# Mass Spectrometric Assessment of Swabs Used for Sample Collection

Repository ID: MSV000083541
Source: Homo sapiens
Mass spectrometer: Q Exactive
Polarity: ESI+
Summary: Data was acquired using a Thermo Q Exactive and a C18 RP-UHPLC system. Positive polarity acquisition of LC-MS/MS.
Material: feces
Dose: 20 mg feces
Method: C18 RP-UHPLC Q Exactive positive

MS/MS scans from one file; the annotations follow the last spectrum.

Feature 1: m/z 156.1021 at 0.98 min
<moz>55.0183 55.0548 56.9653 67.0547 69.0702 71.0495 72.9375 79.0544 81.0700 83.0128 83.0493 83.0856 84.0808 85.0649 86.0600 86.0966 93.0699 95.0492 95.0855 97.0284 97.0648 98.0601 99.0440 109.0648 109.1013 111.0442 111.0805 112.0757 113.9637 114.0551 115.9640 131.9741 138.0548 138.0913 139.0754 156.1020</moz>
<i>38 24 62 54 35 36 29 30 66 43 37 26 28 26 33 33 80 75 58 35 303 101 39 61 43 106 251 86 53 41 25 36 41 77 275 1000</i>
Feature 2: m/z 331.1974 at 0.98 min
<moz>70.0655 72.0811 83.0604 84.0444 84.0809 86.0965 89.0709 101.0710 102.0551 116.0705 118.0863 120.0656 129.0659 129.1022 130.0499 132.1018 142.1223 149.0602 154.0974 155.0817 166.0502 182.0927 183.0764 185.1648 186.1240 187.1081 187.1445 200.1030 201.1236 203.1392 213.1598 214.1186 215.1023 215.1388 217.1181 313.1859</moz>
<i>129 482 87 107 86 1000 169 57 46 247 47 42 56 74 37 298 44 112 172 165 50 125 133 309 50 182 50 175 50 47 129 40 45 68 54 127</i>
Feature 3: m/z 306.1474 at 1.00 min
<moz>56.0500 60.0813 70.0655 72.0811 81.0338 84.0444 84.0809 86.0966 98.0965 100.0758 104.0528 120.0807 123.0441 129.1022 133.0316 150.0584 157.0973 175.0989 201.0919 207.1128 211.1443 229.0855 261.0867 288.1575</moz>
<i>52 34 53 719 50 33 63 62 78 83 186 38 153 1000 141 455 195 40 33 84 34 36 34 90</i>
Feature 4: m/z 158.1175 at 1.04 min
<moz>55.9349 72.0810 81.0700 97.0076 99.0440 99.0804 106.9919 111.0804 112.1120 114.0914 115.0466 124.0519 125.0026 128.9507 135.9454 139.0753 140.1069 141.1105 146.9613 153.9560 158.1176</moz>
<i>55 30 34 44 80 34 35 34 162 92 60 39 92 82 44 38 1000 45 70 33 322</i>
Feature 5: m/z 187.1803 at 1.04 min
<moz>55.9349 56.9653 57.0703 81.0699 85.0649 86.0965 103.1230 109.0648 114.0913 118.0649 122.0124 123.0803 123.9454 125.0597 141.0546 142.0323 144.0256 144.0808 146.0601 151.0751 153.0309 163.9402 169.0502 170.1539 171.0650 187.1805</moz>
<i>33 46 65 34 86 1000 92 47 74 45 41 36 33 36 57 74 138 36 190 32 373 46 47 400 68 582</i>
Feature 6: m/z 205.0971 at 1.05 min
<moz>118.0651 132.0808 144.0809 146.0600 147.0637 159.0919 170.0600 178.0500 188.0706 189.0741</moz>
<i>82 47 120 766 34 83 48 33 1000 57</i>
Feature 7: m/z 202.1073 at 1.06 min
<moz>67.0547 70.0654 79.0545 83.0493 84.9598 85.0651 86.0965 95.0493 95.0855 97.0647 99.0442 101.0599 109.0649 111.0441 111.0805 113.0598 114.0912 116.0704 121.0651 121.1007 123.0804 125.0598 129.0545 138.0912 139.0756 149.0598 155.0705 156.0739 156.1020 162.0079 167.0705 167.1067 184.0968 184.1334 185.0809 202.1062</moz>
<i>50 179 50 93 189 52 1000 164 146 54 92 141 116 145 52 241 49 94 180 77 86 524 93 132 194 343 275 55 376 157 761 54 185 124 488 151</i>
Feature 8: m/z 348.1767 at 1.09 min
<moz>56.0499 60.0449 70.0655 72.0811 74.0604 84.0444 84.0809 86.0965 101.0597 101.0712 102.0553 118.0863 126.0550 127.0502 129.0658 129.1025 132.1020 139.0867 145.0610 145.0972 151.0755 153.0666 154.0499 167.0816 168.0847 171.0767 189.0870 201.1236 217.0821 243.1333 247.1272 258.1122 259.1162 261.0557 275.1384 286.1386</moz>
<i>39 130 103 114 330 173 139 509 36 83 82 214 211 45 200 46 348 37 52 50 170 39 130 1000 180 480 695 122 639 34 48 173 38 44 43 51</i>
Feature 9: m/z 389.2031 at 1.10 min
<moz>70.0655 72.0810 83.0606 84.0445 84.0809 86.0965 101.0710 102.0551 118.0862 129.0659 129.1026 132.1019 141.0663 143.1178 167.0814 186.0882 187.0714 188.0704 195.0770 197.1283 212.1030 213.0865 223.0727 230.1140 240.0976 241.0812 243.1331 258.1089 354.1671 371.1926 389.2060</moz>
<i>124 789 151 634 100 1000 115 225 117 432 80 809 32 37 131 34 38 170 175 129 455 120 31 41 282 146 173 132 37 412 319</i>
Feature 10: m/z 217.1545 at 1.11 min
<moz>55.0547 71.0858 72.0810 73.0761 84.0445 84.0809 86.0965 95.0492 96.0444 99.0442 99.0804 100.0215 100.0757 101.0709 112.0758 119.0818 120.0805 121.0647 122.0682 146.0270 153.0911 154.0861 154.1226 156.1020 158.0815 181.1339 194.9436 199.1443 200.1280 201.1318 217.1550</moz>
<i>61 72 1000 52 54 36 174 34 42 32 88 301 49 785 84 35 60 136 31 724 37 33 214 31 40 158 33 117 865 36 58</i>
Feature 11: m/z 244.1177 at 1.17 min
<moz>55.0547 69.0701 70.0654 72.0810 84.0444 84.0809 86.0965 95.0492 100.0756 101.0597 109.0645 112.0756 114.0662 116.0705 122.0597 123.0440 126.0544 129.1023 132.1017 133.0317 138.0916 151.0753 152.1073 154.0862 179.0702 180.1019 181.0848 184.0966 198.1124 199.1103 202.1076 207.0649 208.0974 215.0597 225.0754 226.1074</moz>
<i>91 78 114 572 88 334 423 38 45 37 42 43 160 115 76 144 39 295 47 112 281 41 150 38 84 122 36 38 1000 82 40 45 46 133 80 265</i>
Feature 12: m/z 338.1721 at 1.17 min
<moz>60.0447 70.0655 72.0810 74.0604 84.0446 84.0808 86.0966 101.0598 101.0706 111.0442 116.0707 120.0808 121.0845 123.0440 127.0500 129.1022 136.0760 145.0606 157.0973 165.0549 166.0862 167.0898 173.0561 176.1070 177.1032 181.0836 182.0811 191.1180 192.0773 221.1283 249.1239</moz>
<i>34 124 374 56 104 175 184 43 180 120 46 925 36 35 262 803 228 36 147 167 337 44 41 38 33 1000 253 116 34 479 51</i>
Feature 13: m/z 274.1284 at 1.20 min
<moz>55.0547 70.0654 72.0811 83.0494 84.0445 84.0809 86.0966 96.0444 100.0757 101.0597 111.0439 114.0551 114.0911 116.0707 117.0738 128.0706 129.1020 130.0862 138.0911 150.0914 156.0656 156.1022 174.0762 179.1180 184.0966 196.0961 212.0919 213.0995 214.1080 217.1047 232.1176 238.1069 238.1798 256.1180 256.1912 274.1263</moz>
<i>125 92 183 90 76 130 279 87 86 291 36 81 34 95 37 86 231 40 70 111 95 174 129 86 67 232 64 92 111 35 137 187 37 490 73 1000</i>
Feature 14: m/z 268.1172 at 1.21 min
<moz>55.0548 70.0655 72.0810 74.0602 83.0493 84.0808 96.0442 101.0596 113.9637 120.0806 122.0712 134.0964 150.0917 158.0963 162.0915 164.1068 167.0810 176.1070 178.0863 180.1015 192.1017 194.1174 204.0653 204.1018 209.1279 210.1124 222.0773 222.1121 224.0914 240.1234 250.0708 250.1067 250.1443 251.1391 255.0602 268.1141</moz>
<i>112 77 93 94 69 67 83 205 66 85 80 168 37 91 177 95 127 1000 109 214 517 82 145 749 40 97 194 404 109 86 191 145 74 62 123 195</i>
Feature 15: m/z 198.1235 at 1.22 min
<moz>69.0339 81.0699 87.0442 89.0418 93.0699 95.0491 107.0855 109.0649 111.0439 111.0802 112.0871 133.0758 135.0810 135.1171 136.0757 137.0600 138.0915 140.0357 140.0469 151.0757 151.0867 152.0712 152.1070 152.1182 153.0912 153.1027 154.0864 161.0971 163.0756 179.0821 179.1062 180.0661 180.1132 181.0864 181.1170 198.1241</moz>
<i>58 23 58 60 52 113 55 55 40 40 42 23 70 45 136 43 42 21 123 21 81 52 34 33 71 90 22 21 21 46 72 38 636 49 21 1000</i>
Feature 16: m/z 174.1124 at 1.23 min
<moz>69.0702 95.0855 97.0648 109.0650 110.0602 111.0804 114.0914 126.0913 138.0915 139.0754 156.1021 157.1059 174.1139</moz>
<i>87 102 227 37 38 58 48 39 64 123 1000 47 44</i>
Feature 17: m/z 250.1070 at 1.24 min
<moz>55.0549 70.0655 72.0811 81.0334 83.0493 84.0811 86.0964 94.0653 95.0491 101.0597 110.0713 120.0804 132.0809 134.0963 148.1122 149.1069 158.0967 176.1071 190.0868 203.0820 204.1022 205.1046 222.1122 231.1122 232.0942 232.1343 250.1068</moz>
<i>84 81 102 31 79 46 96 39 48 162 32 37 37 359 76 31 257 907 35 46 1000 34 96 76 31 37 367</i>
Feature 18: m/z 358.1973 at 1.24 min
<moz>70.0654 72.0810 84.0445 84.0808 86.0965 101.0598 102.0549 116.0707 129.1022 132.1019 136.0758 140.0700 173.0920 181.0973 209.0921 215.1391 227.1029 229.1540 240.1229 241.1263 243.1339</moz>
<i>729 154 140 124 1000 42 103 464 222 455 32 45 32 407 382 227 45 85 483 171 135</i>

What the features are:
1 (156.1021): Ion formula C8H14NO2+; adduct and structure open.
Peaks:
55.0183: C3H3O+
55.0548: C4H7+
67.0547: C5H7+
69.0702: C5H9+
71.0495: C4H7O+
79.0544: C6H7+
81.0700: C6H9+
83.0128: C4H3O2+
83.0493: C5H7O+
83.0856: C6H11+
84.0808: C5H10N+
85.0649: C5H9O+
86.0600: C4H8NO+
86.0966: C5H12N+
93.0699: C7H9+
95.0492: C6H7O+
95.0855: C7H11+
97.0284: C5H5O2+
97.0648: C6H9O+
98.0601: C5H8NO+
99.0440: C5H7O2+
109.0648: C7H9O+
111.0442: C6H7O2+
111.0805: C7H11O+
112.0757: C6H10NO+
114.0551: C5H8NO2+
138.0913: C8H12NO+
139.0754: C8H11O2+
156.1020: C8H14NO2+ precursor
2 (331.1974): C14H27N4O5+; most likely C14H26N4O5 as [M+H]+. No structure assigned.
Peaks:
70.0655: C4H8N+
72.0811: C4H10N+
83.0604: C4H7N2+
84.0444: C4H6NO+
84.0809: C5H10N+
86.0965: C5H12N+
89.0709: C3H9N2O+
101.0710: C4H9N2O+
102.0551: C4H8NO2+
116.0705: C5H10NO2+
118.0863: C5H12NO2+
120.0656: C4H10NO3+
129.0659: C5H9N2O2+
129.1022: C6H13N2O+
132.1018: C6H14NO2+
142.1223: C8H16NO+
149.0602: C9H9O2+
154.0974: C7H12N3O+
155.0817: C7H11N2O2+
166.0502: C8H8NO3+
182.0927: C8H12N3O2+
183.0764: C8H11N2O3+
185.1648: C10H21N2O+
186.1240: C8H16N3O2+
187.1081: C8H15N2O3+
187.1445: C9H19N2O2+
200.1030: C8H14N3O3+
201.1236: C9H17N2O3+
203.1392: C9H19N2O3+
213.1598: C11H21N2O2+
215.1023: C9H15N2O4+
215.1388: C10H19N2O3+
217.1181: C9H17N2O4+
313.1859: C14H25N4O4+
Ranked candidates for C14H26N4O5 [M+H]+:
Gln-Ala-Ile, CCC(C)C(NC(=O)C(C)NC(=O)C(N)CCC(N)=O)C(=O)O 0.06
Gln-Ala-Leu, CC(C)CC(NC(=O)C(C)NC(=O)C(N)CCC(N)=O)C(=O)O 0.05
other 0.89
3 (306.1474): C12H24N3O4S+; most likely C12H23N3O4S as [M+H]+. No structure assigned.
Peaks:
56.0500: C3H6N+
70.0655: C4H8N+
72.0811: C4H10N+
81.0338: C5H5O+
84.0809: C5H10N+
86.0966: C5H12N+
98.0965: C6H12N+
100.0758: C5H10NO+
104.0528: C4H10NS+
123.0441: C7H7O2+
129.1022: C6H13N2O+
133.0316: C5H9O2S+
150.0584: C5H12NO2S+
157.0973: C7H13N2O2+
207.1128: C11H15N2O2+
Ranked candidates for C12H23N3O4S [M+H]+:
Val-Gly-Met, CSCCC(NC(=O)CNC(=O)C(N)C(C)C)C(=O)O 0.23
Gly-Val-Met, CSCCC(NC(=O)C(NC(=O)CN)C(C)C)C(=O)O 0.10
other 0.67
4 (158.1175): Ion formula C8H16NO2+; adduct and structure open.
Peaks:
99.0440: C5H7O2+
112.1120: C7H14N+
114.0914: C6H12NO+
140.1069: C8H14NO+
158.1176: C8H16NO2+ precursor
5 (187.1803): C10H23N2O+; most likely C10H22N2O as [M+H]+. No structure assigned. Likely class: Carboximidic acids and derivatives.
Peaks:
57.0703: C4H9+
85.0649: C5H9O+
86.0965: C5H12N+
103.1230: C5H15N2+
114.0913: C6H12NO+
170.1539: C10H20NO+
187.1805: C10H23N2O+ precursor
6 (205.0971): [M+H]+ of Tryptophan (C11H12N2O2); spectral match. c1[nH]c2ccccc2c1CC(N)C(=O)O The spectrum does not separate it from O=C(O)CNCc1c[nH]c2ccccc12.
Peaks:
118.0651: C8H8N+
132.0808: C9H10N+
144.0809: C10H10N+
146.0600: C9H8NO+
159.0919: C10H11N2+
170.0600: C11H8NO+
188.0706: C11H10NO2+
7 (202.1073): Ion formula C9H16NO4+; adduct and structure open.
Peaks:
67.0547: C5H7+
70.0654: C4H8N+
79.0545: C6H7+
83.0493: C5H7O+
85.0651: C5H9O+
86.0965: C5H12N+
95.0493: C6H7O+
95.0855: C7H11+
97.0647: C6H9O+
99.0442: C5H7O2+
101.0599: C5H9O2+
109.0649: C7H9O+
111.0441: C6H7O2+
111.0805: C7H11O+
113.0598: C6H9O2+
114.0912: C6H12NO+
116.0704: C5H10NO2+
121.0651: C8H9O+
123.0804: C8H11O+
125.0598: C7H9O2+
129.0545: C6H9O3+
138.0912: C8H12NO+
139.0756: C8H11O2+
149.0598: C9H9O2+
155.0705: C8H11O3+
156.1020: C8H14NO2+
167.0705: C9H11O3+
184.0968: C9H14NO3+
185.0809: C9H13O4+
202.1062: C9H16NO4+ precursor
8 (348.1767): C14H26N3O7+; most likely C14H25N3O7 as [M+H]+. No structure assigned.
Peaks:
60.0449: C2H6NO+
70.0655: C4H8N+
72.0811: C4H10N+
74.0604: C3H8NO+
84.0444: C4H6NO+
84.0809: C5H10N+
86.0965: C5H12N+
101.0712: C4H9N2O+
102.0553: C4H8NO2+
118.0863: C5H12NO2+
126.0550: C6H8NO2+
127.0502: C5H7N2O2+
129.0658: C5H9N2O2+
129.1025: C6H13N2O+
132.1020: C6H14NO2+
145.0610: C5H9N2O3+
145.0972: C6H13N2O2+
151.0755: C9H11O2+
154.0499: C7H8NO3+
167.0816: C8H11N2O2+
171.0767: C7H11N2O3+
189.0870: C7H13N2O4+
201.1236: C9H17N2O3+
217.0821: C8H13N2O5+
286.1386: C12H20N3O5+
9 (389.2031): C16H29N4O7+; most likely C16H28N4O7 as [M+H]+. No structure assigned.
Peaks:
70.0655: C4H8N+
72.0810: C4H10N+
83.0606: C4H7N2+
84.0445: C4H6NO+
84.0809: C5H10N+
86.0965: C5H12N+
101.0710: C4H9N2O+
102.0551: C4H8NO2+
118.0862: C5H12NO2+
129.0659: C5H9N2O2+
129.1026: C6H13N2O+
132.1019: C6H14NO2+
167.0814: C8H11N2O2+
188.0704: C11H10NO2+
195.0770: C9H11N2O3+
197.1283: C10H17N2O2+
212.1030: C9H14N3O3+
213.0865: C9H13N2O4+
230.1140: C9H16N3O4+
240.0976: C10H14N3O4+
241.0812: C10H13N2O5+
243.1331: C11H19N2O4+
258.1089: C10H16N3O5+
371.1926: C16H27N4O6+
389.2060: C16H29N4O7+ precursor
Ranked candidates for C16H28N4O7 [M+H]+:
Gln-Glu-Ile, CCC(C)C(NC(=O)C(CCC(=O)O)NC(=O)C(N)CCC(N)=O)C(=O)O 0.06
Glu-Gln-Ile, CCC(C)C(NC(=O)C(CCC(N)=O)NC(=O)C(N)CCC(=O)O)C(=O)O 0.04
other 0.90
10 (217.1545): C10H21N2O3+; most likely C10H20N2O3 as [M+H]+. No structure assigned.
Peaks:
55.0547: C4H7+
71.0858: C5H11+
72.0810: C4H10N+
73.0761: C3H9N2+
84.0445: C4H6NO+
86.0965: C5H12N+
96.0444: C5H6NO+
99.0804: C6H11O+
100.0757: C5H10NO+
101.0709: C4H9N2O+
112.0758: C6H10NO+
120.0805: C8H10N+
121.0647: C8H9O+
154.1226: C9H16NO+
181.1339: C10H17N2O+
199.1443: C10H19N2O2+
200.1280: C10H18NO3+
217.1550: C10H21N2O3+ precursor
Ranked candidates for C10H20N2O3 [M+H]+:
CCCCCC(=O)NC(CCN)C(=O)O (in silico) 0.19
other 0.81
11 (244.1177): C11H18NO5+; most likely C11H17NO5 as [M+H]+. No structure assigned.
Peaks:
55.0547: C4H7+
69.0701: C5H9+
70.0654: C4H8N+
72.0810: C4H10N+
84.0444: C4H6NO+
84.0809: C5H10N+
86.0965: C5H12N+
100.0756: C5H10NO+
109.0645: C7H9O+
112.0756: C6H10NO+
116.0705: C5H10NO2+
122.0597: C7H8NO+
123.0440: C7H7O2+
132.1017: C6H14NO2+
138.0916: C8H12NO+
151.0753: C9H11O2+
152.1073: C9H14NO+
179.0702: C10H11O3+
180.1019: C10H14NO2+
198.1124: C10H16NO3+
208.0974: C11H14NO3+
226.1074: C11H16NO4+
12 (338.1721): C16H24N3O5+; most likely C16H23N3O5 as [M+H]+. No structure assigned.
Peaks:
70.0655: C4H8N+
72.0810: C4H10N+
74.0604: C3H8NO+
84.0446: C4H6NO+
84.0808: C5H10N+
86.0966: C5H12N+
101.0598: C5H9O2+
101.0706: C4H9N2O+
111.0442: C6H7O2+
116.0707: C5H10NO2+
120.0808: C8H10N+
127.0500: C5H7N2O2+
129.1022: C6H13N2O+
136.0760: C8H10NO+
157.0973: C7H13N2O2+
165.0549: C9H9O3+
166.0862: C9H12NO2+
173.0561: C6H9N2O4+
181.0836: C8H11N3O2+•
182.0811: C9H12NO3+
191.1180: C11H15N2O+
221.1283: C12H17N2O2+
249.1239: C13H17N2O3+
Ranked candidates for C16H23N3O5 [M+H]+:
Gly-Val-Tyr, CC(C)C(NC(=O)CN)C(=O)NC(Cc1ccc(O)cc1)C(=O)O 0.19
Val-Gly-Tyr, CC(C)C(N)C(=O)NCC(=O)NC(Cc1ccc(O)cc1)C(=O)O 0.04
other 0.77
13 (274.1284): Not annotated.
14 (268.1172): Ion formula C13H18NO5+; adduct and structure open.
Peaks:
55.0548: C4H7+
70.0655: C4H8N+
72.0810: C4H10N+
74.0602: C3H8NO+
83.0493: C5H7O+
84.0808: C5H10N+
96.0442: C5H6NO+
101.0596: C5H9O2+
120.0806: C8H10N+
134.0964: C9H12N+
158.0963: C11H12N+
162.0915: C10H12NO+
164.1068: C10H14NO+
176.1070: C11H14NO+
178.0863: C10H12NO2+
180.1015: C10H14NO2+
192.1017: C11H14NO2+
194.1174: C11H16NO2+
204.0653: C11H10NO3+
204.1018: C12H14NO2+
210.1124: C11H16NO3+
222.0773: C11H12NO4+
222.1121: C12H16NO3+
224.0914: C11H14NO4+
240.1234: C12H18NO4+
250.1067: C13H16NO4+
15 (198.1235): Ion formula C9H16N3O2+; adduct and structure open.
Peaks:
69.0339: C4H5O+
87.0442: C4H7O2+
93.0699: C7H9+
95.0491: C6H7O+
107.0855: C8H11+
109.0649: C7H9O+
111.0439: C6H7O2+
111.0802: C7H11O+
112.0871: C5H10N3+
136.0757: C8H10NO+
137.0600: C8H9O2+
138.0915: C8H12NO+
151.0867: C8H11N2O+
152.0712: C8H10NO2+
152.1182: C8H14N3+
153.1027: C8H13N2O+
179.1062: C9H13N3O+•
180.1132: C9H14N3O+
198.1241: C9H16N3O2+ precursor
16 (174.1124): Ion formula C8H16NO3+; adduct and structure open.
Peaks:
69.0702: C5H9+
95.0855: C7H11+
97.0648: C6H9O+
111.0804: C7H11O+
114.0914: C6H12NO+
138.0915: C8H12NO+
139.0754: C8H11O2+
156.1021: C8H14NO2+
174.1139: C8H16NO3+ precursor
17 (250.1070): Ion formula C13H16NO4+; adduct and structure open.
Peaks:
55.0549: C4H7+
70.0655: C4H8N+
72.0811: C4H10N+
83.0493: C5H7O+
84.0811: C5H10N+
86.0964: C5H12N+
95.0491: C6H7O+
101.0597: C5H9O2+
134.0963: C9H12N+
148.1122: C10H14N+
158.0967: C11H12N+
176.1071: C11H14NO+
204.1022: C12H14NO2+
222.1122: C12H16NO3+
250.1068: C13H16NO4+ precursor
18 (358.1973): C16H28N3O6+; most likely C16H27N3O6 as [M+H]+. No structure assigned.
Peaks:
70.0654: C4H8N+
72.0810: C4H10N+
84.0445: C4H6NO+
84.0808: C5H10N+
86.0965: C5H12N+
101.0598: C5H9O2+
102.0549: C4H8NO2+
116.0707: C5H10NO2+
129.1022: C6H13N2O+
132.1019: C6H14NO2+
140.0700: C7H10NO2+
181.0973: C9H13N2O2+
209.0921: C10H13N2O3+
215.1391: C10H19N2O3+
227.1029: C10H15N2O4+
229.1540: C11H21N2O3+
240.1229: C12H18NO4+
243.1339: C11H19N2O4+
Ranked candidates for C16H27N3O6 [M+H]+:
Pro-Glu-Ile, CCC(C)C(NC(=O)C(CCC(=O)O)NC(=O)C1CCCN1)C(=O)O 0.12
Glu-Ile-Pro, CCC(C)C(NC(=O)C(N)CCC(=O)O)C(=O)N1CCCC1C(=O)O 0.03
other 0.85
